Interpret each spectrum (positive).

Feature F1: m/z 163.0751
(55.0544,27) [C4H7+]
(57.0701,51)
(73.0281,7) [C3H5O2+ (loss of C7H6)]
(73.9055,4)
(82.0137,11)
(83.0855,8)
(84.9596,10)
(89.0596,79)
(91.0539,5) [C7H7+ (loss of C3H4O2)]
(105.0334,100) [C7H5O+ (loss of C3H6O)]
(107.0700,6)
(117.0698,5) [C9H9+ (loss of CH2O2)]
(121.0652,5) [C8H9O+ (loss of C2H2O)]
(121.9570,8)
(145.0646,29) [C10H9O+ (loss of H2O)]
(163.0753,60) [C10H11O2+ (precursor)]
Assignment: Ion formula C10H11O2+; adduct and structure open. Estimated probability 1.00. RT 9.6 min.

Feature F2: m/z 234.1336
(83.0489,7) [C5H7O+]
(101.0597,9) [C5H9O2+]
(111.0439,22) [C6H7O2+]
(155.0700,36) [C8H11O3+ (loss of C2H9NO2)]
(173.0807,64) [C8H13O4+ (loss of C2H7NO)]
(199.0968,8) [C10H15O4+ (loss of H2O + NH3)]
(217.1065,100) [C10H17O5+ (loss of NH3)]
(218.1105,8)
Assignment: Ion formula C10H20NO5+; adduct and structure open. Estimated probability 1.00. RT 9.6 min.

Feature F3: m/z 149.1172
(59.0493,52) [C3H7O+ (loss of C4H10O2)]
(65.0384,4) [C5H5+ (loss of C2H12O3)]
(73.0647,100) [C4H9O+ (loss of C3H8O2)]
(74.0679,4)
(82.0172,5)
(87.0276,5)
(96.0330,13)
(105.0324,9)
(105.0386,5)
(121.0283,25)
(132.0033,5)
(145.0169,5)
Assignment: C7H17O3+; most likely C7H16O3 as [M+H]+. No structure assigned. Likely class: Organooxygen compounds. Estimated probability 0.94. RT 9.7 min.
Structure candidates for C7H16O3 [M+H]+, most likely first: 1-(1-methoxypropan-2-yloxy)propan-2-ol, COCC(C)OCC(C)O, p=8% | 2-(2-methoxypropoxy)propan-1-ol, COC(C)COC(C)CO, p=3% | 1-(2-methoxypropoxy)propan-2-ol, COC(C)COCC(C)O, p=3% | not listed, p=86%

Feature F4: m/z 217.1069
(55.0542,6) [C4H7+]
(69.0698,8) [C5H9+]
(83.0490,20) [C5H7O+]
(85.0646,4) [C5H9O+]
(89.0595,4) [C4H9O2+]
(101.0594,8) [C5H9O2+]
(111.0439,46) [C6H7O2+]
(155.0701,100) [C8H11O3+ (loss of C2H6O2)]
(156.0734,6)
(173.0807,78) [C8H13O4+ (loss of C2H4O)]
(174.0844,5)
(199.0965,7) [C10H15O4+ (loss of H2O)]
(217.1064,60) [C10H17O5+ (precursor)]
Assignment: Ion formula C10H17O5+; adduct and structure open. Estimated probability 0.99. RT 9.7 min.

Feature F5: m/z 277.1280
(111.0076,4) [C5H3O3+]
(115.0388,30) [C5H7O3+]
(129.0181,22) [C5H5O4+]
(133.0492,8) [C5H9O4+]
(139.0026,5)
(157.0493,100) [C7H9O4+]
(158.0531,4)
(185.0444,4)
(195.9122,6)
(213.9224,8)
Assignment: Triethyl citrate, C12H20O7, [M+H]+, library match (level 2). SMILES CCOC(=O)CC(O)(CC(=O)OCC)C(=O)OCC. RT 9.7 min.

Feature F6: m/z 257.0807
(97.1332,6)
(105.0327,10) [C7H5O+]
(116.1569,8)
(138.0107,9)
(163.0755,11)
(176.9361,9)
(199.0758,9) [C13H11O2+ (loss of C2H2O2)]
(209.0618,7)
(227.0708,28) [C14H11O3+ (loss of CH2O)]
(229.0862,18) [C14H13O3+ (loss of CO)]
(233.8517,8)
(257.0809,100) [C15H13O4+ (precursor)]
Assignment: Ion formula C15H13O4+; adduct and structure open. Estimated probability 0.95. RT 9.7 min.

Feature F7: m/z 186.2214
(57.0701,34) [C4H9+]
(67.0540,3)
(69.0446,5)
(69.0697,1) [C5H9+]
(71.0487,2)
(71.0854,21) [C5H11+]
(75.0259,2)
(76.1015,1)
(81.0693,2)
(85.1010,7) [C6H13+]
(93.0695,2)
(95.0852,3)
(101.9644,3)
(103.1297,1)
(107.0853,3)
(109.1009,3)
(117.9588,2)
(123.1168,3)
(128.9506,1)
(143.0636,2)
(145.9303,2)
(149.1328,1)
(152.9898,2)
(163.9393,2)
(167.0986,2)
(169.1582,6)
(186.2213,100) [C12H28N+ (precursor)]
Assignment: Ion formula C12H28N+; adduct and structure open. Estimated probability 1.00. RT 9.8 min.

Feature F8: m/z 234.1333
(83.0490,4)
(100.1118,7)
(101.0596,4)
(111.0439,28) [C6H7O2+]
(155.0701,38) [C8H11O3+ (loss of C2H9NO2)]
(173.0807,61) [C8H13O4+ (loss of C2H7NO)]
(199.0965,7) [C10H15O4+ (loss of H2O + NH3)]
(217.1067,100) [C10H17O5+ (loss of NH3)]
(218.1109,6)
Assignment: Ion formula C10H20NO5+; adduct and structure open. Estimated probability 1.00. RT 9.8 min.

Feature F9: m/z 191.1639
(57.0701,12) [C4H9+]
(59.0493,100) [C3H7O+]
(105.9627,6)
(108.9041,7)
(149.0230,12)
(149.9308,5)
(149.9526,4)
(150.0263,6)
Assignment: C10H23O3+; most likely C10H22O3 as [M+H]+. No structure assigned. Estimated probability 0.96. RT 9.9 min.
Structure candidates for C10H22O3 [M+H]+, most likely first: 1-(1-butoxypropan-2-yloxy)propan-2-ol, CCCCOCC(C)OCC(C)O, p=17% | 3-(3-butoxypropoxy)propan-1-ol, CCCCOCCCOCCCO (in silico), p=3% | not listed, p=80%

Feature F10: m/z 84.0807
(56.0497,47) [C3H6N+ (loss of C2H4)]
(67.0540,24) [C5H7+ (loss of NH3)]
(84.0806,100) [C5H10N+ (precursor)]
Assignment: Ion formula C5H10N+; adduct and structure open. Estimated probability 1.00. RT 9.9 min.
Structure candidates for C5H11NO [M+H-H2O]+, most likely first: Prolinol, OCC1CCCN1, p=17% | not listed, p=83%

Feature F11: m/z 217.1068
(69.0697,7) [C5H9+]
(83.0491,25) [C5H7O+]
(85.0643,3)
(101.0597,10) [C5H9O2+]
(111.0439,46) [C6H7O2+]
(155.0701,100) [C8H11O3+ (loss of C2H6O2)]
(156.0737,3)
(173.0807,77) [C8H13O4+ (loss of C2H4O)]
(199.0968,6) [C10H15O4+ (loss of H2O)]
(217.1061,60) [C10H17O5+ (precursor)]
Assignment: Ion formula C10H17O5+; adduct and structure open. Estimated probability 0.93. RT 9.9 min.

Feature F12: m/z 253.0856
(57.0700,5)
(59.0492,16)
(61.0628,6)
(194.0711,10)
(210.0649,11)
(218.0526,9)
(221.0599,16) [C15H9O2+ (loss of CH4O)]
(225.0907,60) [C15H13O2+ (loss of CO)]
(253.0858,100) [C16H13O3+ (precursor)]
Assignment: Ion formula C16H13O3+; adduct and structure open. Estimated probability 0.94. RT 9.9 min.
Structure candidates for C16H12O3 [M+H]+, most likely first: 3-methoxybenzo[b][1]benzoxepine-8-carbaldehyde, COc1ccc2c(c1)C=Cc1cc(C=O)ccc1O2, p=7% | 2-(2-methoxyphenyl)-1-benzofuran-5-carbaldehyde, COc1ccccc1-c1cc2cc(C=O)ccc2o1, p=4% | not listed, p=89%

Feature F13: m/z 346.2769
(75.0260,100) [C3H7S+]
(89.0417,4)
(93.0366,10) [C3H9OS+]
(117.0728,17) [C6H13S+]
(230.2118,4) [C13H28NO2+]
(242.2301,6)
(286.2193,64) [C16H32NOS+ (loss of C3H8O)]
(287.2216,6)
(304.2297,30) [C16H34NO2S+ (loss of C3H6)]
Assignment: Level 4: C19H39NO2S | [M+H]+. RT 10.0 min.

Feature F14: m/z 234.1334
(83.0488,6) [C5H7O+]
(101.0594,6) [C5H9O2+]
(111.0438,23) [C6H7O2+]
(155.0702,39) [C8H11O3+ (loss of C2H9NO2)]
(173.0807,52) [C8H13O4+ (loss of C2H7NO)]
(199.0964,10) [C10H15O4+ (loss of H2O + NH3)]
(217.1066,100) [C10H17O5+ (loss of NH3)]
(218.1108,9)
Assignment: Ion formula C10H20NO5+; adduct and structure open. Estimated probability 1.00. RT 10.0 min.

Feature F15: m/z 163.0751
(55.0544,14) [C4H7+]
(57.0701,23)
(73.0649,3)
(82.0139,5)
(89.0596,32)
(98.0119,3)
(100.0240,3)
(105.0334,100) [C7H5O+ (loss of C3H6O)]
(106.0366,5)
(123.0440,4)
(163.0753,53) [C10H11O2+ (precursor)]
Assignment: Ion formula C10H11O2+; adduct and structure open. Possibly formed in the source. Estimated probability 1.00. RT 10.0 min.

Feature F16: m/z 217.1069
(55.0545,3)
(69.0697,4) [C5H9+]
(81.0698,7) [C6H9+]
(83.0490,22) [C5H7O+]
(89.0594,3)
(101.0596,11) [C5H9O2+]
(111.0440,49) [C6H7O2+]
(155.0700,100) [C8H11O3+ (loss of C2H6O2)]
(173.0807,77) [C8H13O4+ (loss of C2H4O)]
(199.0962,8) [C10H15O4+ (loss of H2O)]
(217.1059,71) [C10H17O5+ (precursor)]
Assignment: Ion formula C10H17O5+; adduct and structure open. Estimated probability 0.99. RT 10.0 min.

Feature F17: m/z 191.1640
(57.0702,20) [C4H9+]
(59.0494,100) [C3H7O+]
(73.0647,5) [C4H9O+]
(101.0596,4)
(105.9538,4)
(105.9628,8)
(108.9042,19)
(110.0085,10)
(119.0495,4)
(149.0235,39)
(149.9309,17)
(149.9534,3)
(150.0266,15)
Assignment: C10H23O3+; most likely C10H22O3 as [M+H]+. No structure assigned. Estimated probability 0.95. RT 10.1 min.
Structure candidates for C10H22O3 [M+H]+, most likely first: 1-(1-butoxypropan-2-yloxy)propan-2-ol, CCCCOCC(C)OCC(C)O, p=17% | 3-(3-butoxypropoxy)propan-1-ol, CCCCOCCCOCCCO (in silico), p=3% | not listed, p=80%

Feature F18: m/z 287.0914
(62.9996,3)
(69.0697,10) [C5H9+]
(75.0261,9)
(98.9840,3)
(105.0335,13) [C7H5O+]
(123.0441,5) [C7H7O2+]
(124.9996,6)
(133.0647,4) [C9H9O+]
(137.0598,4)
(153.0543,100) [C8H9O3+]
(160.9761,4)
(163.0388,5) [C9H7O3+]
(165.0547,3)
(177.0542,4)
(181.0650,10) [C13H9O+]
(209.0600,26) [C14H9O2+ (loss of C2H6O3)]
(211.0751,11) [C14H11O2+ (loss of C2H4O3)]
(213.0900,4)
(226.0583,4)
(227.0699,13) [C14H11O3+ (loss of C2H4O2)]
(229.0862,4)
(230.0894,10)
(237.0539,18) [C15H9O3+ (loss of CH6O2)]
(241.0863,11) [C15H13O3+ (loss of CH2O2)]
(245.0805,14) [C14H13O4+ (loss of C2H2O)]
(255.0649,4)
(269.0811,20) [C16H13O4+ (loss of H2O)]
Assignment: C16H15O5+; most likely C16H14O5 as [M+H]+. No structure assigned. Estimated probability 0.91. RT 10.1 min.

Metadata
Organisms in the study include: Aspergillaceae sp., Meruliaceae sp.
Instrument: Q Exactive Plus
Preparation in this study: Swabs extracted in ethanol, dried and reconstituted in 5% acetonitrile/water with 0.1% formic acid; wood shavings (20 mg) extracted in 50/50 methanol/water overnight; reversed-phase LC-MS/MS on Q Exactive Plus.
Extract: ethanol swab extract
Material: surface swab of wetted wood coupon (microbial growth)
Method: reverse phase LC-MS/MS, Q Exactive Plus
Study: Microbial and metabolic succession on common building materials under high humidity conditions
Tags: metabolomics, built environment, wood
MassIVE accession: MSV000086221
